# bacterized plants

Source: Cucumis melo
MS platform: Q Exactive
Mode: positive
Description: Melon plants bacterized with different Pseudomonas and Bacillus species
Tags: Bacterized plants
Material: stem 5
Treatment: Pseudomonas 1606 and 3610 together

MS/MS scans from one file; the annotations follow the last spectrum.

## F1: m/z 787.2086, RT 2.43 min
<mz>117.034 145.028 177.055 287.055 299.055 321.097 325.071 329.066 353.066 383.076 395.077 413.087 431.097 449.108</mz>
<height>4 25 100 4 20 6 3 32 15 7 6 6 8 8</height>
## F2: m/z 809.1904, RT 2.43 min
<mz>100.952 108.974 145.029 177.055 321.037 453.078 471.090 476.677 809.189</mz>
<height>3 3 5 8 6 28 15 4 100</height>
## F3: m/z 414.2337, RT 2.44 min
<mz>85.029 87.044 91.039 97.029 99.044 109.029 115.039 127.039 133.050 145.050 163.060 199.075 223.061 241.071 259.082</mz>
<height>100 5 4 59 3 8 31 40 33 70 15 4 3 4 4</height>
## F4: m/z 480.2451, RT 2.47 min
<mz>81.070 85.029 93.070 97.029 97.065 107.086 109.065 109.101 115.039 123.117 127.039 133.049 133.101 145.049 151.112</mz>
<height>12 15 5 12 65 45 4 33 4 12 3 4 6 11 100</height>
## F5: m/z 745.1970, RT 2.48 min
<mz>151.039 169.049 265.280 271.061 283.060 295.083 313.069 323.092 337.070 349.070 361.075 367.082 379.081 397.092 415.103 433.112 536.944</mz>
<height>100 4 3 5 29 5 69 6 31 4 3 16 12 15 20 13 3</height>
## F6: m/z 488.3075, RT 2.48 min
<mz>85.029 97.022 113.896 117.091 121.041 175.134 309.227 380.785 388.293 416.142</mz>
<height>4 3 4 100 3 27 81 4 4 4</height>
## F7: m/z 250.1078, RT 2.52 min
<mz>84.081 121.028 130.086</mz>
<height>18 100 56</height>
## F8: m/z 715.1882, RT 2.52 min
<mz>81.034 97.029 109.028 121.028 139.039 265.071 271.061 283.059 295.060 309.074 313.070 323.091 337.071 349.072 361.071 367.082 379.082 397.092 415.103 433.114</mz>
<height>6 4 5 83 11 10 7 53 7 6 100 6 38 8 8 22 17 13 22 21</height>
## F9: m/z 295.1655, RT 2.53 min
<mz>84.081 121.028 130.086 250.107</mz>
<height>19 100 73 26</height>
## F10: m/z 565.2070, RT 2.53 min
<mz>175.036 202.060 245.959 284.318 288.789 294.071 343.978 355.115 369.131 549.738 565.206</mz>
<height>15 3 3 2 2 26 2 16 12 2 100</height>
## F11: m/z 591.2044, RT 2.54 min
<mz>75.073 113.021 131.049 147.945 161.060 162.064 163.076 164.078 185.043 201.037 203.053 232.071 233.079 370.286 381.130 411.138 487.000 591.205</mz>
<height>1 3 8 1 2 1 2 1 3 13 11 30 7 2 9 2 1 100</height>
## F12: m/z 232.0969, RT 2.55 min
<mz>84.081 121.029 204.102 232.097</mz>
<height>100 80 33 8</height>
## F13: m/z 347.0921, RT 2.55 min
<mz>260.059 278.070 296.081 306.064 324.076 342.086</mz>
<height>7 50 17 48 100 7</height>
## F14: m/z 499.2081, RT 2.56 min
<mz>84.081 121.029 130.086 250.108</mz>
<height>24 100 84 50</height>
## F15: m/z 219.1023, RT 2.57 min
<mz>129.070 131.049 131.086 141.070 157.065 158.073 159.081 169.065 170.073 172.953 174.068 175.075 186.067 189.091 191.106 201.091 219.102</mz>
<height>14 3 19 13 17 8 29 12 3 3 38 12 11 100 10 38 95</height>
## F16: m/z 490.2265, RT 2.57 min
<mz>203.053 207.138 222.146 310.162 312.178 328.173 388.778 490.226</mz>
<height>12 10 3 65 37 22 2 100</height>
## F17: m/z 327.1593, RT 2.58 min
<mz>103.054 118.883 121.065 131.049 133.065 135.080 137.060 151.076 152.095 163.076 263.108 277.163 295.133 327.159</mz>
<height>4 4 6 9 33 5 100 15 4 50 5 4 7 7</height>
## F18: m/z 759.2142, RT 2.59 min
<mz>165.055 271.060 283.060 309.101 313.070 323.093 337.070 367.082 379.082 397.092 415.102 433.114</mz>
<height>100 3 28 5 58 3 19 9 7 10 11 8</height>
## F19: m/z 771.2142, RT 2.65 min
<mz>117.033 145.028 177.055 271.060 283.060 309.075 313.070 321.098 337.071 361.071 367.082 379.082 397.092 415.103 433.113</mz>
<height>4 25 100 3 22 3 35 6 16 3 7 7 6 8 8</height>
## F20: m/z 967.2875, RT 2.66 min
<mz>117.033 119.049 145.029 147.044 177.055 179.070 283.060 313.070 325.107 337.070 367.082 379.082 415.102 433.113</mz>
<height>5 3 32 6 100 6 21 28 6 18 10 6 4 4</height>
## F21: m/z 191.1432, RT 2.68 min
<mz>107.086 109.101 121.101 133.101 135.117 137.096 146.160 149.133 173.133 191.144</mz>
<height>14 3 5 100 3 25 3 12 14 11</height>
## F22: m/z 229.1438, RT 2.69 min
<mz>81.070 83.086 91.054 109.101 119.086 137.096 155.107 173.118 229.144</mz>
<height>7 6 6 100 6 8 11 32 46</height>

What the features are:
F1 (787.2086): COc1cc(C=CC(=O)OCC2OC(OC3C(c4c(O)cc5oc(-c6ccc(O)c(O)c6)cc(=O)c5c4O)OC(CO)C(O)C3O)C(O)C(O)C2O)ccc1O or a close isomer (C37H38O19, [M+H]+). Class: Flavonoids.
Fragment ions: 145.028 C9H5O2+ | 177.055 C10H9O3+ | 299.055 C16H11O6+ | 321.097 C16H17O7+ | 329.066 C17H13O7+ | 353.066 C19H13O7+ | 383.076 C20H15O8+ | 395.077 C21H15O8+ | 413.087 C21H17O9+ | 431.097 C21H19O10+ | 449.108 C21H21O11+
Structure candidates for C37H38O19 [M+H]+, most likely first: COc1cc(C=CC(=O)OCC2OC(OC3C(c4c(O)cc5oc(-c6ccc(O)c(O)c6)cc(=O)c5c4O)OC(CO)C(O)C3O)C(O)C(O)C2O)ccc1O, p=0.19 | 7-O-(6-feruoylglucosyl)isoorientin, COc1cc(C=CC(=O)OCC2OC(Oc3cc4oc(-c5ccc(O)c(O)c5)cc(=O)c4c(O)c3C3OC(CO)C(O)C(O)C3O)C(O)C(O)C2O)ccc1O, p=0.08 | other, p=0.73
F2 (809.1904): COc1cc(C=CC(=O)OCC2OC(OC3C(c4c(O)cc5oc(-c6ccc(O)c(O)c6)cc(=O)c5c4O)OC(CO)C(O)C3O)C(O)C(O)C2O)ccc1O or a close isomer (C37H38O19, [M+Na]+). Class: Flavonoids.
Fragment ions: 145.029 C9H5O2+ | 177.055 C10H9O3+ | 321.037 C16H10NaO6+ | 453.078 C21H18NaO10+ | 471.090 C21H20NaO11+ | 809.189 C37H38NaO19+ precursor
Structure candidates for C37H38O19 [M+Na]+, most likely first: COc1cc(C=CC(=O)OCC2OC(OC3C(c4c(O)cc5oc(-c6ccc(O)c(O)c6)cc(=O)c5c4O)OC(CO)C(O)C3O)C(O)C(O)C2O)ccc1O, p=0.23 | other, p=0.77
F3 (414.2337): Ion C17H36NO10+, likely [M+NH4]+ of C17H32O10; structure open. Class: Fatty Acyls.
Fragment ions: 85.029 C4H5O2+ | 87.044 C4H7O2+ | 97.029 C5H5O2+ | 109.029 C6H5O2+ | 115.039 C5H7O3+ | 127.039 C6H7O3+ | 133.050 C5H9O4+ | 145.050 C6H9O4+ | 163.060 C6H11O5+ | 199.075 C13H11O2+
Structure candidates for C17H32O10 [M+NH4]+, most likely first: hexyl 6-O-pentopyranosylhexopyranoside, CCCCCCOC1OC(COC2OCC(O)C(O)C2O)C(O)C(O)C1O, p=0.42 | 1-Hexanol arabinosylglucoside, CCCCCCOC1OC(COC2OC(CO)C(O)C2O)C(O)C(O)C1O, p=0.09 | other, p=0.49
F4 (480.2451): Ion C21H38NO11+, likely [M+NH4]+ of C21H34O11; structure open.
Fragment ions: 81.070 C6H9+ | 85.029 C4H5O2+ | 93.070 C7H9+ | 97.029 C5H5O2+ | 97.065 C6H9O+ | 107.086 C8H11+ | 109.101 C8H13+ | 115.039 C5H7O3+ | 123.117 C9H15+ | 133.101 C10H13+ | 145.049 C6H9O4+ | 151.112 C10H15O+
F5 (745.1970): Ion C35H37O18+, likely [M+H]+ of C35H36O18; structure open. Class: Flavonoids.
Fragment ions: 151.039 C8H7O3+ | 169.049 C8H9O4+ | 271.061 C15H11O5+ | 283.060 C16H11O5+ | 323.092 C19H15O5+ | 337.070 C19H13O6+ | 349.070 C20H13O6+ | 367.082 C20H15O7+ | 379.081 C21H15O7+ | 397.092 C21H17O8+ | 415.103 C21H19O9+ | 433.112 C21H21O10+
Structure candidates for C35H36O18 [M+H]+, most likely first: COc1cc(C(=O)OCC2OC(OC3C(c4c(O)cc5oc(-c6ccc(O)cc6)cc(=O)c5c4O)OC(CO)C(O)C3O)C(O)C(O)C2O)ccc1O (in silico), p=0.10 | other, p=0.90
F6 (488.3075): Ion C21H46NO11+, likely [M+NH4]+ of C21H42O11; structure open.
Fragment ions: 85.029 C4H5O2+ | 117.091 C6H13O2+ | 175.134 C9H19O3+ | 309.227 C15H33O6+
Structure candidates for C21H42O11 [M+NH4]+, most likely first: CC(O)COC(C)COC(C)COC(C)COC(C)COC1OC(CO)C(O)C(O)C1O (in silico), p=0.09 | CC(CO)OCC(C)OCC(C)OCC(C)OCC(C)OC1OC(CO)C(O)C(O)C1O (in silico), p=0.09 | other, p=0.82
F7 (250.1078): Ion C13H16NO4+, likely [M+H]+ of C13H15NO4; structure open.
Fragment ions: 84.081 C5H10N+ | 121.028 C7H5O2+ | 130.086 C6H12NO2+
Structure candidates for C13H15NO4 [M+H]+, most likely first: 1-(4-hydroxybenzoyl)piperidine-2-carboxylic acid, O=C(O)C1CCCCN1C(=O)c1ccc(O)cc1, p=0.12 | 1-(4-hydroxybenzoyl)-2-methylpyrrolidine-2-carboxylic acid, CC1(C(=O)O)CCCN1C(=O)c1ccc(O)cc1, p=0.05 | other, p=0.83
F8 (715.1882): Ion C34H35O17+, likely [M+H]+ of C34H34O17; structure open. Class: Flavonoids.
Fragment ions: 81.034 C5H5O+ | 97.029 C5H5O2+ | 109.028 C6H5O2+ | 121.028 C7H5O2+ | 139.039 C7H7O3+ | 265.071 C13H13O6+ | 271.061 C15H11O5+ | 283.059 C16H11O5+ | 295.060 C17H11O5+ | 313.070 C17H13O6+ | 323.091 C19H15O5+ | 337.071 C19H13O6+ | 349.072 C20H13O6+ | 361.071 C21H13O6+ | 367.082 C20H15O7+ | 379.082 C21H15O7+ | 397.092 C21H17O8+ | 415.103 C21H19O9+ | 433.114 C21H21O10+
Structure candidates for C34H34O17 [M+H]+, most likely first: O=C(OCC1OC(OC2C(c3c(O)cc4oc(-c5ccc(O)cc5)cc(=O)c4c3O)OC(CO)C(O)C2O)C(O)C(O)C1O)c1ccc(O)cc1 (in silico), p=0.15 | O=C(OCC1OC(Oc2cc3oc(-c4ccc(O)cc4)cc(=O)c3c(O)c2C2OC(CO)C(O)C(O)C2O)C(O)C(O)C1O)c1ccc(O)cc1 (in silico), p=0.06 | other, p=0.79
F9 (295.1655): Formula C15H22N2O4 ([M+H]+), rings plus double bonds: 6. No structure assigned.
Fragment ions: 84.081 C5H10N+ | 121.028 C7H5O2+ | 130.086 C6H12NO2+ | 250.107 C13H16NO4+ loss of C2H7N
F10 (565.2070): No confident match or formula.
F11 (591.2044): Ion C27H36NaO13+, likely [M+Na]+ of C27H36O13; structure open.
Fragment ions: 113.021 C3H6NaO3+ | 131.049 C9H7O+ | 161.060 C10H9O2+ | 163.076 C10H11O2+ | 185.043 C6H10NaO5+ | 201.037 C6H10NaO6+ | 203.053 C6H12NaO6+ | 232.071 C11H13NaO4+• | 233.079 C11H14NaO4+ | 381.130 C20H22NaO6+ | 591.205 C27H36NaO13+ precursor
Structure candidates for C27H36O13 [M+Na]+, most likely first: Guaiacylglycerol beta-sinapyl ether 7-O-glucoside, COc1cc(C(OC2OC(CO)C(O)C(O)C2O)C(CO)Oc2c(OC)cc(C=CCO)cc2OC)ccc1O, p=0.46 | COc1cc(C=CCO)ccc1OC(CO)C(OC1OC(CO)C(O)C(O)C1O)c1cc(OC)c(O)c(OC)c1, p=0.13 | Citrusin B, COc1cc(C(O)C(CO)Oc2c(OC)cc(C=CCO)cc2OC)ccc1OC1OC(CO)C(O)C(O)C1O, p=0.06 | other, p=0.35
F12 (232.0969): The ion is C13H14NO3+.
Fragment ions: 84.081 C5H10N+ | 121.029 C7H5O2+ | 204.102 C12H14NO2+ loss of CO | 232.097 C13H14NO3+ precursor
Structure candidates for C13H15NO4 [M+H-H2O]+, most likely first: 1-[(2-hydroxybenzoyl)amino]cyclopentane-1-carboxylic acid, O=C(NC1(C(=O)O)CCCC1)c1ccccc1O, p=0.26 | other, p=0.74
F13 (347.0921): No annotation.
F14 (499.2081): The ion is C26H31N2O8+.
Fragment ions: 84.081 C5H10N+ | 121.029 C7H5O2+ | 130.086 C6H12NO2+ | 250.108 C13H16NO4+
F15 (219.1023): The ion is C13H15O3+.
Fragment ions: 129.070 C10H9+ loss of C3H6O3 | 131.086 C10H11+ loss of C3H4O3 | 141.070 C11H9+ loss of C2H6O3 | 157.065 C11H9O+ loss of C2H6O2 | 159.081 C11H11O+ loss of C2H4O2 | 169.065 C12H9O+ loss of CH6O2 | 174.068 C11H10O2+• | 175.075 C11H11O2+ loss of C2H4O | 186.067 C12H10O2+• | 189.091 C12H13O2+ loss of CH2O | 191.106 C12H15O2+ loss of CO | 201.091 C13H13O2+ loss of H2O | 219.102 C13H15O3+ precursor
F16 (490.2265): Ion C20H37NNaO11+, likely [M+Na]+ of C20H37NO11; structure open. Class: Organooxygen compounds.
Fragment ions: 203.053 C6H12NaO6+ | 207.138 C13H19O2+ | 222.146 C11H21NNaO2+ | 310.162 C14H25NNaO5+ | 312.178 C14H27NNaO5+ | 328.173 C14H27NNaO6+ | 490.226 C20H37NNaO11+ precursor
F17 (327.1593): The ion is C20H23O4+.
Fragment ions: 103.054 C8H7+ | 121.065 C8H9O+ | 131.049 C9H7O+ | 133.065 C9H9O+ | 135.080 C9H11O+ | 137.060 C8H9O2+ | 151.076 C9H11O2+ | 163.076 C10H11O2+ | 295.133 C19H19O3+ loss of CH4O | 327.159 C20H23O4+ precursor
F18 (759.2142): Ion C36H39O18+, likely [M+H]+ of C36H38O18; structure open. Class: Tannins.
Fragment ions: 165.055 C9H9O3+ | 283.060 C16H11O5+ | 313.070 C17H13O6+ | 337.070 C19H13O6+ | 367.082 C20H15O7+ | 379.082 C21H15O7+ | 397.092 C21H17O8+ | 415.102 C21H19O9+ | 433.114 C21H21O10+
F19 (771.2142): The ion is C37H39O18+. Class: Flavonoids.
Fragment ions: 145.028 C9H5O2+ | 177.055 C10H9O3+ | 283.060 C16H11O5+ | 313.070 C17H13O6+ | 321.098 C16H17O7+ | 337.071 C19H13O6+ | 367.082 C20H15O7+ | 379.082 C21H15O7+ | 397.092 C21H17O8+ | 415.103 C21H19O9+ | 433.113 C21H21O10+
F20 (967.2875): Unassigned.
F21 (191.1432): The ion is C13H19O+.
Fragment ions: 107.086 C8H11+ loss of C5H8O | 133.101 C10H13+ loss of C3H6O | 137.096 C9H13O+ loss of C4H6 | 149.133 C11H17+ loss of C2H2O | 173.133 C13H17+ loss of H2O | 191.144 C13H19O+ precursor
F22 (229.1438): Ion C12H21O4+, likely [M+H]+ of C12H20O4; structure open.
Fragment ions: 81.070 C6H9+ | 83.086 C6H11+ | 91.054 C7H7+ | 109.101 C8H13+ | 119.086 C9H11+ | 137.096 C9H13O+ loss of C3H8O3 | 155.107 C9H15O2+ loss of C3H6O2 | 173.118 C9H17O3+ loss of C3H4O | 229.144 C12H21O4+ precursor
